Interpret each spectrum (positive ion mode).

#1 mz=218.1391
- Large (25-100%): 111.0442 [C6H7O2+] 95.0492 [C6H7O+]
- Medium (5-25%): 83.0494 [C5H7O+] 172.0757 200.0704
C10H20NO4+; most likely C10H16O4 as [M+NH4]+. No structure assigned. Retention 5.8 min.
Chance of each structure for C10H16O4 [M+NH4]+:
24% [5-(2-ethoxyethoxymethyl)furan-2-yl]methanol, CCOCCOCc1ccc(CO)o1
76% something else

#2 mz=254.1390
- Large (25-100%): 254.1387 [C13H20NO4+ precursor] 126.0550 [C6H8NO2+] 108.0444 [C6H6NO+]
- Medium (5-25%): 124.0391 [C6H6NO2+]
- Small (0-5%): 120.0809 [C8H10N+] 97.0646 [C6H9O+] 87.0441 [C4H7O2+] 87.0806 [C5H11O+] 208.0969 [C11H14NO3+ (C2H6O lost)]
Ion formula C13H20NO4+; adduct and structure open. Retention 5.6 min.

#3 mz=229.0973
- Large (25-100%): 229.0973 [C13H13N2O2+ precursor] 183.0918 [C12H11N2+ (CH2O2 lost)]
- Medium (5-25%): 211.0868 [C13H11N2O+ (H2O lost)] 182.0833
- Small (0-5%): 188.0708 146.0599
C13H13N2O2+; most likely C13H12N2O2 as [M+H]+. No structure assigned. Retention 5.8 min.
Chance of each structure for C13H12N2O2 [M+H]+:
44% 1,4,5,10-tetrahydrophenazine-1-carboxylic acid, O=C(O)C1C=CCC2=C1Nc1ccccc1N2
8% CC1=NC(C(=O)O)Cc2c1[nH]c1ccccc21
7% 2-(4,9-dihydro-3H-pyrido[3,4-b]indol-1-yl)acetic acid, O=C(O)CC1=NCCc2c1[nH]c1ccccc21
6% OC1C2CC(c3nc4ccccc4nc32)C1O
35% something else

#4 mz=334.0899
- Large (25-100%): 334.0894 [C14H17NNaO7+ precursor] 316.0791 [C14H15NNaO6+ (H2O lost)]
- Medium (5-25%): 154.0500 [C7H8NO3+] 316.1367 189.0747 146.0600 [C9H8NO+]
- Small (0-5%): 101.0600 [C5H9O2+] 184.0733 [C10H11NNaO+] 223.9916
C14H17NNaO7+; most likely C14H17NO7 as [M+Na]+. No structure assigned. This ion alone may not settle the call. Retention 5.6 min.

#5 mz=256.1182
- Large (25-100%): 98.0602 [C5H8NO+] 154.1227 [C9H16NO+] 210.1125 [C11H16NO3+ (CH2O2 lost)]
- Medium (5-25%): 232.9286 140.1071 [C8H14NO+] 172.1337 [C9H18NO2+ (C3O3 lost)] 256.1164 [C12H18NO5+ precursor] 250.9398 182.1178 [C10H16NO2+ (C2H2O3 lost)] 84.9595 222.9451 154.0502 [C7H8NO3+] 176.9385 204.9337
Ion formula C12H18NO5+; adduct and structure open. Retention 5.8 min.

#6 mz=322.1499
- Large (25-100%): 244.1181 [C11H18NO5+ (C2H6O3 lost)] 86.0965 [C5H12N+] 212.0919 [C10H14NO4+] 258.0974 [C11H16NO6+ (C2H8O2 lost)] 176.0551 [C6H10NO5+] 276.0857 230.1031 [C10H16NO5+ (C3H8O3 lost)]
- Medium (5-25%): 216.0659 156.1021 [C8H14NO2+] 290.1236 [C12H20NO7+ (CH4O lost)] 216.1234 [C10H18NO4+] 88.0395 [C3H6NO2+] 184.0973 [C9H14NO3+] 262.0704
C13H24NO8+; most likely C13H23NO8 as [M+H]+. No structure assigned. Likely class: Carboxylic acids and derivatives. Retention 5.9 min.

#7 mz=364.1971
- Large (25-100%): 346.1855 [C16H28NO7+ (H2O lost)] 228.1233 [C11H18NO4+] 274.1280 [C12H20NO6+ (C4H10O2 lost)] 159.0652 [C7H11O4+] 156.1024 [C8H14NO2+] 158.1182 [C8H16NO2+] 115.0752 [C6H11O2+]
- Medium (5-25%): 173.0808 [C8H13O4+] 97.0647 [C6H9O+] 120.0808 [C8H10N+] 300.1797 [C15H26NO5+ (CH2O2 + H2O lost)] 87.0805 [C5H11O+] 199.0717 86.0965 [C5H12N+]
C16H30NO8+; most likely C16H29NO8 as [M+H]+. No structure assigned. Retention 5.7 min.

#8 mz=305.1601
- Large (25-100%): 305.1606 [C15H21N4O3+ precursor]
- Medium (5-25%): 112.0869 [C5H10N3+] 262.1555 [C14H20N3O2+ (HNCO lost)] 156.0811 [C11H10N+] 288.1355 [C15H18N3O3+ (NH3 lost)] 158.0930 [C6H12N3O2+]
- Small (0-5%): 242.1305 97.0763 [C5H9N2+] 259.1579 227.1030 120.0805 [C8H10N+] 246.1142 115.0866 [C5H11N2O+] 90.9769
Ion C15H21N4O3+; neutral C15H20N4O3, RDBE 8; structure open. Retention 5.8 min.

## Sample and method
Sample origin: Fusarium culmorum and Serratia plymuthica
MS platform: Q-Exactive
Preparation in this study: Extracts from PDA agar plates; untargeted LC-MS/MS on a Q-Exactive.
Medium: PDA agar
Treatment: co-culture interaction zone
Project: Fusarium - Serratia Interaction
Accession: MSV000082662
